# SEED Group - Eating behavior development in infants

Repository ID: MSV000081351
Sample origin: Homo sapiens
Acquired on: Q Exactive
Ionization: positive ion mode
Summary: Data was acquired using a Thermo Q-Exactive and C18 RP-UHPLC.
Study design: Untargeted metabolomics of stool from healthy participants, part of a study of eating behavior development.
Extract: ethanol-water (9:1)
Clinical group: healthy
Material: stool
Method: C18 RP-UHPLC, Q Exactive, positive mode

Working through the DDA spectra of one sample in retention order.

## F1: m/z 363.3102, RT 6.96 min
363.3086,40 C20H43O5+ (precursor)
195.1226,144 C8H19O5+
177.1122,55
151.0964,49 C6H15O4+
133.0858,331
107.0702,58 C4H11O3+
89.0597,1000
85.1012,178 C6H13+
73.0650,36 C4H9O+
71.0858,266 C5H11+
57.0703,317 C4H9+
Assignment: Neutral formula C20H42O5 ([M+H]+); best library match 3,6,9,12-Tetraoxatetracosan-1-ol, SMILES CCCCCCCCCCCCOCCOCCOCCOCCO. Chain, branch and double-bond positions are not determined.

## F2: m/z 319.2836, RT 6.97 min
151.0965,239 C6H15O4+
133.0859,165
107.0703,61 C4H11O3+
89.0597,1000
85.1012,173 C6H13+
71.0858,274 C5H11+
57.0703,311 C4H9+
Assignment: Triethylene Glycol Monododecyl Ether, C18H38O4, [M+H]+, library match (level 2). SMILES CCCCCCCCCCCCOCCOCCOCCO Chain isomers are possible.

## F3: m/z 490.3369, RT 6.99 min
233.2263,829 C17H29+
177.1637,297 C13H21+
163.1481,481 C12H19+
151.1480,194 C11H19+
149.1325,456 C11H17+
137.1324,438 C10H17+
135.1167,454 C10H15+
123.1167,496 C9H15+
121.1011,410 C9H13+
109.1011,676 C8H13+
107.0854,213 C8H11+
95.0855,1000 C7H11+
81.0700,894 C6H9+
67.0545,327 C5H7+
Assignment: Ion C25H48NO8+, likely [M+NH4]+ of C25H44O8; structure open. Estimated probability 0.98.

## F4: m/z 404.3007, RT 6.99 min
207.2106,430 C15H27+
151.1481,378 C11H19+
137.1324,444 C10H17+
125.1324,357 C9H17+
123.1167,642 C9H15+
111.1167,818 C8H15+
109.1011,783 C8H13+
97.1011,852 C7H13+
95.0855,1000 C7H11+
83.0856,453 C6H11+
81.0700,688 C6H9+
69.0701,614 C5H9+
67.0545,201 C5H7+
55.0546,116 C4H7+
Assignment: Ion C21H42NO6+, likely [M+NH4]+ of C21H38O6; structure open. Estimated probability 0.97.

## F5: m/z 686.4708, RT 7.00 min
254.2191,74
253.2162,83 C16H29O2+
228.2035,57
227.2006,1000 C14H27O2+
177.1123,51 C8H17O4+
133.0858,201
117.0546,146 C5H9O3+
95.0855,47 C7H11+
89.0597,369 C4H9O2+
87.0441,173 C4H7O2+
73.0286,216 C3H5O2+
71.0858,92 C5H11+
59.0496,97 C3H7O+
57.0703,75 C4H9+
Assignment: Ion C33H68NO13+, likely [M+NH4]+ of C33H64O13; structure open. Class: Carboxylic acids and derivatives. Estimated probability 0.96.
Structure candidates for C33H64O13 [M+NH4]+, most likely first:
  CCCCCCCCCCCC(=O)OCCOCCOCCOCCOCCOCCOCCOCCOCCOCC(=O)OC 0.34
  CCCCCCCCCCCC(=O)OCCOCCOCCOCCOCCOCCOCCOCCOCCOCCC(=O)O 0.26
  none of these 0.40

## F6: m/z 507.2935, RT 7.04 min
507.2899,1000 C26H44NaO8+ (precursor)
447.2712,450 C24H40NaO6+ (C2H4O2 lost)
387.2505,305 C22H36NaO4+
255.2318,129 C16H31O2+
133.0858,77
121.1012,66 C9H13+
115.0755,65 C6H11O2+
109.1012,66 C8H13+
107.0854,57 C8H11+
95.0854,133 C7H11+
93.0699,69 C7H9+
89.0598,131 C4H9O2+
81.0699,110 C6H9+
71.0858,87 C5H11+
Assignment: Ion C26H44NaO8+, likely [M+Na]+ of C26H44O8; structure open. Estimated probability 0.99.

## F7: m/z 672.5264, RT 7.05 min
447.3472,47
177.1122,41 C8H17O4+
173.1536,213 C10H21O2+
133.0858,118
117.0910,105 C6H13O2+
115.1117,153 C7H15O+
89.0597,226 C4H9O2+
87.0441,128 C4H7O2+
85.1012,47 C6H13+
81.0699,38
73.0287,36
71.0858,66 C5H11+
59.0496,1000 C3H7O+
57.0703,132 C4H9+
Assignment: Ion C34H74NO11+, likely [M+NH4]+ of C34H70O11; structure open. Class: Organooxygen compounds. Estimated probability 0.96.
Structure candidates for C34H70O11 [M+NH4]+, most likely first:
  CCCCOC(C)COC(C)COC(C)COC(C)COC(C)COC(C)COC(C)COC(C)COC(C)COC(C)CO 0.20
  CCCCOCC(C)OCC(C)OCC(C)OCC(C)OCC(C)OCC(C)OCC(C)OCC(C)OCC(C)OCC(C)O (in silico) 0.18
  none of these 0.62

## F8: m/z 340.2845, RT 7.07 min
340.2848,1000 C20H38NO3+ (precursor)
298.2730,193 C18H36NO2+ (C2H2O lost)
293.2103,115
280.2629,106 C18H34NO+ (C2H4O2 lost)
263.2363,86 C18H31O+ (C2H7NO2 lost)
142.1590,93 C9H20N+
109.1011,90 C8H13+
97.1012,122 C7H13+
95.0855,150 C7H11+
83.0856,161 C6H11+
81.0700,124 C6H9+
69.0701,142 C5H9+
67.0545,73 C5H7+
60.0448,282 C2H6NO+
Assignment: Ion formula C20H38NO3+; adduct and structure open. Estimated probability 1.00.

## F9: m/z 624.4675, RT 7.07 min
325.2733,625 C20H37O3+
307.2623,561 C20H35O2+
199.1332,154 C11H19O3+
183.1377,148 C11H19O2+
177.1123,185 C8H17O4+
133.0859,582
109.1011,164 C8H13+
95.0855,184 C7H11+
89.0597,1000 C4H9O2+
87.0441,352 C4H7O2+
81.0700,238 C6H9+
71.0858,227 C5H11+
67.0545,143 C5H7+
57.0703,148 C4H9+
Assignment: Ion C32H66NO10+, likely [M+NH4]+ of C32H62O10; structure open. Estimated probability 0.93.
Structure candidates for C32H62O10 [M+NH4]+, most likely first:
  CCCCCCC(O)CC=CCCCCCCCC(=O)OCCOCCOCCOCCOCCOCCOCCO (in silico) 0.10
  none of these 0.90

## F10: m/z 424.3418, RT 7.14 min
424.3421,406 C25H46NO4+ (precursor)
144.1018,39
97.1011,39
95.0855,37
85.0284,1000 C4H5O2+
83.0856,52 C6H11+
81.0700,32
69.0702,82 C5H9+
60.0812,162 C3H10N+
55.0547,37
Assignment: Ion formula C25H46NO4+; adduct and structure open. Estimated probability 1.00.

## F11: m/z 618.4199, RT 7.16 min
291.2311,286 C19H31O2+
247.2054,252 C17H27O+
177.1123,92 C8H17O4+
165.0910,161 C10H13O2+
147.0803,135 C10H11O+
133.0858,385
131.0703,79 C6H11O3+
121.0647,261 C8H9O+
89.0597,639 C4H9O2+
87.0441,237 C4H7O2+
85.1012,298 C6H13+
73.0286,1000 C3H5O2+
71.0858,502 C5H11+
57.0703,220 C4H9+
Assignment: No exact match. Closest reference: Nonoxynol-9, CCCCCCCCCc1ccc(OCCOCCOCCOCCOCCOCCOCCOCCOCCO)cc1 ([M+NH4]+ 634.4525), shifted by -16.0313 (-CH4). Ion C32H60NO10+, neutral C32H56O10. The link is tentative.

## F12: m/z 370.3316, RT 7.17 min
352.3210,192 C22H42NO2+ (H2O lost)
335.3129,96
334.3100,1000 C22H40NO+ (2 H2O lost)
304.2986,55 C21H38N+ (CH6O3 lost)
133.0858,68
112.0757,154 C6H10NO+
98.0600,85 C5H8NO+
97.1012,55 C7H13+
95.0854,60 C7H11+
89.0597,151
83.0856,60 C6H11+
81.0699,60 C6H9+
71.0495,54 C4H7O+
69.0701,61 C5H9+
Assignment: Ion C22H44NO3+, likely [M+H]+ of C22H43NO3; structure open. Estimated probability 0.96.

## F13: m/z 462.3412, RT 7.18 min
311.2213,305
269.2104,279 C16H29O3+
209.1899,525 C14H25O+
191.1792,734 C14H23+
149.1325,275 C11H17+
135.1167,779 C10H15+
121.1011,846 C9H13+
109.1012,987 C8H13+
107.0854,256 C8H11+
95.0854,1000 C7H11+
93.0698,262 C7H9+
81.0700,543 C6H9+
71.0494,345 C4H7O+
67.0545,349 C5H7+
Assignment: Ion C24H48NO7+, likely [M+NH4]+ of C24H44O7; structure open. Estimated probability 0.99.

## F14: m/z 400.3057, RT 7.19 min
280.2819,98
279.2790,301
227.2006,653 C14H27O2+
218.1387,470 C10H20NO4+
156.1020,136 C8H14NO2+
121.0647,194 C8H9O+
112.0757,736 C6H10NO+
109.1013,101 C8H13+
85.0284,1000 C4H5O2+
84.0808,131 C5H10N+
81.0701,101 C6H9+
71.0858,100 C5H11+
60.0812,104 C3H10N+
57.0703,163 C4H9+
Assignment: acylcarnitine; CAR 15:1;O; C22H41NO5; [M+H]+.

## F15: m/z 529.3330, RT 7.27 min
529.3344,1000 C26H50NaO9+ (precursor)
319.1360,74 C12H24NaO8+
291.2313,38
275.1096,228 C10H20NaO7+
247.2054,33 C17H27O+
165.0908,30 C10H13O2+
133.0859,63
121.0647,52 C8H9O+
89.0597,97 C4H9O2+
87.0441,29 C4H7O2+
85.1012,43 C6H13+
73.0286,69 C3H5O2+
71.0858,65 C5H11+
57.0703,45 C4H9+
Assignment: Ion C26H50NaO9+, likely [M+Na]+ of C26H50O9; structure open. Estimated probability 0.92.
Structure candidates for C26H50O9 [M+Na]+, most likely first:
  CCCCCCCCCCCCCC(=O)OCCOCCOCCOCCOCCOCC(=O)O (in silico) 0.22
  none of these 0.78

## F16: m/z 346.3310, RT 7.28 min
346.3317,1000 C20H44NO3+ (precursor)
328.3209,31 C20H42NO2+ (H2O lost)
299.3123,23
298.3098,382 C19H40NO+ (CH4O2 lost)
122.0811,71 C4H12NO3+
118.0862,44 C5H12NO2+
89.0600,20
88.0757,117 C4H10NO+
86.0599,17 C4H8NO+
74.0603,72 C3H8NO+
71.0859,20 C5H11+
58.0655,47 C3H8N+
57.0704,34 C4H9+
56.0499,49 C3H6N+
Assignment: Ion formula C20H44NO3+; adduct and structure open. Estimated probability 0.98.

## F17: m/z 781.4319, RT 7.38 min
133.1010,417
133.0859,583
121.1011,460 C9H13+
119.0855,409 C9H11+
109.1011,363 C8H13+
107.0855,396 C8H11+
95.0855,739 C7H11+
93.0698,577 C7H9+
91.0542,418 C7H7+
89.0597,1000 C4H9O2+
87.0441,460 C4H7O2+
81.0700,644 C6H9+
79.0543,438 C6H7+
67.0545,547 C5H7+
Assignment: Best formula C41H64O14 as [M+H]+; not identified further.

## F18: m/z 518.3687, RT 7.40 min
261.2573,613 C19H33+
177.1636,240 C13H21+
163.1481,279 C12H19+
151.1481,267 C11H19+
149.1325,285 C11H17+
137.1326,275 C10H17+
135.1167,277 C10H15+
123.1167,420 C9H15+
109.1012,715 C8H13+
97.1011,249 C7H13+
95.0855,1000 C7H11+
83.0856,256 C6H11+
81.0700,597 C6H9+
67.0545,238 C5H7+
Assignment: Ion C27H52NO8+, likely [M+NH4]+ of C27H48O8; structure open. Estimated probability 0.95.

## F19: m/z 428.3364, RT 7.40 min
303.1789,161
285.1693,263 C15H25O5+
165.0910,566 C10H13O2+
147.1013,118 C7H15O3+
121.0648,401 C8H9O+
103.0753,1000 C5H11O2+
95.0855,200 C7H11+
85.1011,243 C6H13+
81.0699,172 C6H9+
71.0857,308 C5H11+
69.0701,136 C5H9+
67.0545,124 C5H7+
59.0496,625 C3H7O+
57.0703,228 C4H9+
Assignment: Ion formula C24H46NO5+; adduct and structure open. Estimated probability 1.00.

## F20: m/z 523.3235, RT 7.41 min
523.3236,1000 C27H48NaO8+ (precursor)
464.3035,42
463.3025,432 C25H44NaO6+ (C2H4O2 lost)
404.2851,37
403.2818,406 C23H40NaO4+
343.2612,119 C21H36NaO2+
133.0858,48
109.1010,32 C8H13+
95.0855,50 C7H11+
89.0597,71
83.0104,26 C2H4NaO2+
81.0700,40 C6H9+
71.0858,27 C5H11+
57.0704,25 C4H9+
Assignment: Ion C27H48NaO8+, likely [M+Na]+ of C27H48O8; structure open. Estimated probability 0.98.
Structure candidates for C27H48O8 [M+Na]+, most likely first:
  2,3-diacetyloxypropyl 12-acetyloxyoctadecanoate, CCCCCCC(CCCCCCCCCCC(=O)OCC(COC(C)=O)OC(C)=O)OC(C)=O 0.12
  none of these 0.88

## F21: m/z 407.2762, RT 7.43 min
407.2769,1000 C22H40NaO5+ (precursor)
348.2580,23
347.2555,224 C20H36NaO3+ (C2H4O2 lost)
307.3096,92
295.1503,26 C14H24NaO5+
287.2343,33 C18H32NaO+
281.1709,25 C14H26NaO4+
149.1322,33 C11H17+
135.1167,26 C10H15+
121.1011,22 C9H13+
109.1011,46 C8H13+
95.0854,65 C7H11+
81.0699,52 C6H9+
67.0547,22 C5H7+
Assignment: Ion C22H40NaO5+, likely [M+Na]+ of C22H40O5; structure open. Estimated probability 0.93.

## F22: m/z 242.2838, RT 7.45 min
242.2840,1000 C16H36N+ (precursor)
85.1012,188 C6H13+
71.0858,318 C5H11+
57.0703,427 C4H9+
Assignment: Ion formula C16H36N+; adduct and structure open. Estimated probability 1.00.

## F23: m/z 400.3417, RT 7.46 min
400.3412,335 C23H46NO4+ (precursor)
341.2684,51 C20H37O4+ (C3H9N lost)
85.0284,1000 C4H5O2+
60.0811,112 C3H10N+
Assignment: Ion formula C23H46NO4+; adduct and structure open. Estimated probability 1.00.

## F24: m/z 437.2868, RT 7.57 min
437.2874,1000 C23H42NaO6+ (precursor)
378.2699,54
377.2661,554 C21H38NaO4+ (C2H4O2 lost)
317.2447,122 C19H34NaO2+
269.2459,19
227.2001,24 C14H27O2+
95.0855,19
83.0103,26 C2H4NaO2+
Assignment: Ion C23H42NaO6+, likely [M+Na]+ of C23H42O6; structure open. Estimated probability 0.99.
Structure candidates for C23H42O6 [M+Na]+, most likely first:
  methyl 9,10-diacetyloxyoctadecanoate, CCCCCCCCC(OC(C)=O)C(CCCCCCCC(=O)OC)OC(C)=O 0.26
  methyl 9,13-diacetyloxyoctadecanoate, CCCCCC(CCCC(CCCCCCCC(=O)OC)OC(C)=O)OC(C)=O 0.04
  none of these 0.70

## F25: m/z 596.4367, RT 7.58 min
269.2468,109 C17H33O2+
200.1727,56
199.1690,1000 C12H23O2+
177.1119,50 C8H17O4+
171.1378,399 C10H19O2+
144.1101,44
143.1066,953 C8H15O2+
133.0858,107
95.0853,45 C7H11+
89.0597,210 C4H9O2+
87.0440,72 C4H7O2+
71.0857,99 C5H11+
59.0495,50 C3H7O+
57.0703,55 C4H9+
Assignment: Ion C30H62NO10+, likely [M+NH4]+ of C30H58O10; structure open. Estimated probability 0.97.
Structure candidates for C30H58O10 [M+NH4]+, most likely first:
  CCCCCCCCCC(=O)OCCOCCOCCOCCOCCOCCOCCOC(=O)CCCCC 0.48
  CCCCCCCC(=O)OCCOCCOCCOCCOCCOCCOCCOC(=O)CCCCCCC 0.15
  CCCCC(CC)C(=O)OCCOCCOCCOCCOCCOCCOCCOC(=O)C(CC)CCCC 0.05
  CCCCCCCC(=O)OCCOCCOCCOCCOCCOCCOCCOC(=O)C(CC)CCCC 0.05
  none of these 0.27

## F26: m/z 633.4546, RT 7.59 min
633.4554,1000 C32H66NaO10+ (precursor)
307.2622,280 C20H35O2+
284.2663,132
283.2624,646 C18H35O2+
177.1123,94 C8H17O4+
133.0858,352
95.0854,183 C7H11+
89.0597,670 C4H9O2+
87.0440,152 C4H7O2+
81.0699,175 C6H9+
71.0857,122 C5H11+
69.0701,94 C5H9+
67.0545,123 C5H7+
57.0703,114 C4H9+
Assignment: Ion C32H66NaO10+, likely [M+Na]+ of C32H66O10; structure open. Class: Organooxygen compounds. Another ion of the same compound would help confirm this. Estimated probability 0.92.

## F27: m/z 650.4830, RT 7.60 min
308.2658,78
307.2623,1000 C20H35O2+
177.1122,41
133.0858,152
123.1166,37
121.1010,34
109.1012,80 C8H13+
95.0854,177 C7H11+
89.0597,281
87.0440,42 C4H7O2+
83.0855,40
81.0700,171 C6H9+
69.0701,63 C5H9+
67.0545,101 C5H7+
Assignment: Ion C34H68NO10+, likely [M+NH4]+ of C34H64O10; structure open. Estimated probability 0.92.
Structure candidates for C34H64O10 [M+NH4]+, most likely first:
  CCCCCC=CCC=CCCCCCCCC(=O)OCCOCCOCCOCCOCCOCCOCCOCCO (in silico) 0.19
  none of these 0.81

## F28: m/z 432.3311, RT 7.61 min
235.2420,331 C17H31+
151.1481,307 C11H19+
137.1324,346 C10H17+
133.0858,274
125.1324,249 C9H17+
123.1167,527 C9H15+
111.1168,488 C8H15+
109.1012,742 C8H13+
97.1012,1000 C7H13+
95.0855,990 C7H11+
89.0597,533
83.0856,934 C6H11+
81.0700,770 C6H9+
69.0702,566 C5H9+
Assignment: Ion C23H46NO6+, likely [M+NH4]+ of C23H42O6; structure open. Estimated probability 0.99.

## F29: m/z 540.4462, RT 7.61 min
523.4198,43 C28H59O8+ (NH3 lost)
327.2006,48 C14H31O8+
285.2781,38
177.1120,123
133.0858,486
117.0909,50 C6H13O2+
97.1011,51 C7H13+
89.0596,1000
87.0441,36
85.1012,174 C6H13+
83.0855,42 C6H11+
73.0650,58 C4H9O+
71.0857,244 C5H11+
57.0703,219 C4H9+
Assignment: Ion C28H62NO8+, likely [M+NH4]+ of C28H58O8; structure open. Class: Organooxygen compounds. Estimated probability 0.98.
Structure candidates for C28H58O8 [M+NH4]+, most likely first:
  CCCCCCCCCCCCCCOCCOCCOCCOCCOCCOCCOCCO 0.48
  none of these 0.52

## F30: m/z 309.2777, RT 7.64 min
263.2364,714 C18H31O+ (C2H6O lost)
245.2260,989 C18H29+ (C2H8O2 lost)
149.1324,427 C11H17+
133.1010,485
123.1167,405 C9H15+
121.1011,519 C9H13+
109.1011,661 C8H13+
97.1011,833 C7H13+
95.0855,991 C7H11+
83.0855,1000 C6H11+
81.0699,991 C6H9+
69.0701,986 C5H9+
67.0545,502 C5H7+
55.0547,430 C4H7+
Assignment: Ion C20H37O2+, likely [M+H]+ of C20H36O2; structure open. Estimated probability 0.70.

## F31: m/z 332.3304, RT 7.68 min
332.3307,1000 C23H42N+ (precursor)
241.2717,22
240.2684,262 C16H34N+ (C7H8 lost)
119.0856,23 C9H11+
92.0575,17
91.0542,527 C7H7+
58.0655,192 C3H8N+
Assignment: [M]+ of C23H42N: Benzyl-dimethyl-tetradecylammonium, CCCCCCCCCCCCCC[N+](C)(C)Cc1ccccc1, or an isomer much like it. Estimated probability 0.97.
Structure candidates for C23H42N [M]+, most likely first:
  Benzyl-dimethyl-tetradecylammonium, CCCCCCCCCCCCCC[N+](C)(C)Cc1ccccc1 0.97
  none of these 0.03

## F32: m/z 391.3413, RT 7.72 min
391.3404,47 C22H47O5+ (precursor)
195.1225,148 C8H19O5+
177.1121,61
167.0339,39
151.0962,68 C6H15O4+
149.0232,639
133.0860,349
107.0700,81 C4H11O3+
89.0597,1000
85.1013,177 C6H13+
83.0855,44 C6H11+
71.0858,356 C5H11+
57.0703,288 C4H9+
Assignment: Ion formula C22H47O5+; adduct and structure open. Estimated probability 1.00.

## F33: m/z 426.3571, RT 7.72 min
426.3575,360 C25H48NO4+ (precursor)
144.1019,31
85.0284,1000 C4H5O2+
60.0812,125 C3H10N+
Assignment: Ion formula C25H48NO4+; adduct and structure open. Estimated probability 1.00.
